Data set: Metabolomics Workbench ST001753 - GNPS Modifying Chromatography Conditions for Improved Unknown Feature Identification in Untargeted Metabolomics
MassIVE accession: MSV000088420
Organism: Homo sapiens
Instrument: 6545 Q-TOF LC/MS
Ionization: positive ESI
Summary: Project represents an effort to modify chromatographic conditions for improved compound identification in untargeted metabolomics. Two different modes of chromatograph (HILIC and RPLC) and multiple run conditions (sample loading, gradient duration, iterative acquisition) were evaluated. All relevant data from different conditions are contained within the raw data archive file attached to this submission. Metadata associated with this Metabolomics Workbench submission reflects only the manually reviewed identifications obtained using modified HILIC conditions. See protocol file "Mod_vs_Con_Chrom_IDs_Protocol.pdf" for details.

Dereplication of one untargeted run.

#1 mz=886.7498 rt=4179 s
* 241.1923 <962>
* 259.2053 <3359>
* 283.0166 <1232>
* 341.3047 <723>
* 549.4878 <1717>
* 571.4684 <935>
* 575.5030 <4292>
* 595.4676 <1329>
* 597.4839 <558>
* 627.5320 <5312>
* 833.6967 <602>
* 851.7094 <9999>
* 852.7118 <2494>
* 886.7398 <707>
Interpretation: C55H100NO7+; most likely C55H96O7 as [M+NH4]+. No structure assigned. Class: Glycerolipids.
Peak formulas, by exact mass: 886.7398 C55H100NO7+ (precursor); 851.7094 C55H95O6+ (H2O + NH3 lost); 833.6967 C55H93O5+ (2 H2O + NH3 lost); 627.5320 C41H71O4+; 597.4839 C39H65O4+; 575.5030 C37H67O4+; 571.4684 C37H63O4+; 549.4878 C35H65O4+; 341.3047 C21H41O3+; 259.2053 C18H27O+

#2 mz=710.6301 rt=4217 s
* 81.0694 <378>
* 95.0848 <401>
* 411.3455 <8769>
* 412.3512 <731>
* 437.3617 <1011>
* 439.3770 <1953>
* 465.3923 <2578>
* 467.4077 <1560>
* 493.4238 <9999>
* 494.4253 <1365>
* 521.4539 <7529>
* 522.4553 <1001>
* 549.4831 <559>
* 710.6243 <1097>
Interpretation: triacylglycerol; TG 40:1; C43H80O6; [M+NH4]+. Only the total of carbons and double bonds is known.
Peak formulas, by exact mass: 710.6243 C43H84NO6+ (precursor); 521.4539 C33H61O4+; 493.4238 C31H57O4+; 467.4077 C29H55O4+; 465.3923 C29H53O4+; 439.3770 C27H51O4+; 437.3617 C27H49O4+; 411.3455 C25H47O4+; 95.0848 C7H11+

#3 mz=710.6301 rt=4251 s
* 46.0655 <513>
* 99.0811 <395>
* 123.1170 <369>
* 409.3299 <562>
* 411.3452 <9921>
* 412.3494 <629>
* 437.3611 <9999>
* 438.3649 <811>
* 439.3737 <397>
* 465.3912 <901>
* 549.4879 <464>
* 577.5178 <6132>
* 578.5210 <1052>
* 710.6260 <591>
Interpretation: [M+NH4]+ of TG 40:1, C43H80O6 (rule-based lipid annotation).
Peak formulas, by exact mass: 710.6260 C43H84NO6+ (precursor); 577.5178 C37H69O4+; 549.4879 C35H65O4+; 465.3912 C29H53O4+; 437.3611 C27H49O4+; 411.3452 C25H47O4+; 409.3299 C25H45O4+; 46.0655 C2H8N+

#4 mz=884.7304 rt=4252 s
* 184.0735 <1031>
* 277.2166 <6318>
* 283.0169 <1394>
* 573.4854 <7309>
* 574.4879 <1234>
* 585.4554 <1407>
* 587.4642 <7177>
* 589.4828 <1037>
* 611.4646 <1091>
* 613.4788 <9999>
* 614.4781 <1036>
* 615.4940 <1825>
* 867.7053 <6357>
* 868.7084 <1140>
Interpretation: Composition C55H98NO7+; not identified further. Class: Glycerolipids.
Peak formulas, by exact mass: 867.7053 C55H95O7+ (NH3 lost); 615.4940 C39H67O5+; 614.4781 C38H64NO5+; 613.4788 C39H65O5+; 611.4646 C39H63O5+; 589.4828 C37H65O5+; 587.4642 C37H63O5+; 573.4854 C37H65O4+; 277.2166 C18H29O2+; 184.0735 C9H12O4+•

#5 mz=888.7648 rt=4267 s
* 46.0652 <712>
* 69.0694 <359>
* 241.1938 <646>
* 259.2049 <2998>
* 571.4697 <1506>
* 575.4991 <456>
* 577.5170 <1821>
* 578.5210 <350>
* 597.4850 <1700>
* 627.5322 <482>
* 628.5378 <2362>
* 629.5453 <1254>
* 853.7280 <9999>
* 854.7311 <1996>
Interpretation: C55H102NO7+; most likely C55H98O7 as [M+NH4]+. No structure assigned. Class: Glycerolipids.
Peak formulas, by exact mass: 853.7280 C55H97O6+ (H2O + NH3 lost); 627.5322 C41H71O4+; 577.5170 C37H69O4+; 571.4697 C37H63O4+; 259.2049 C18H27O+; 241.1938 C18H25+
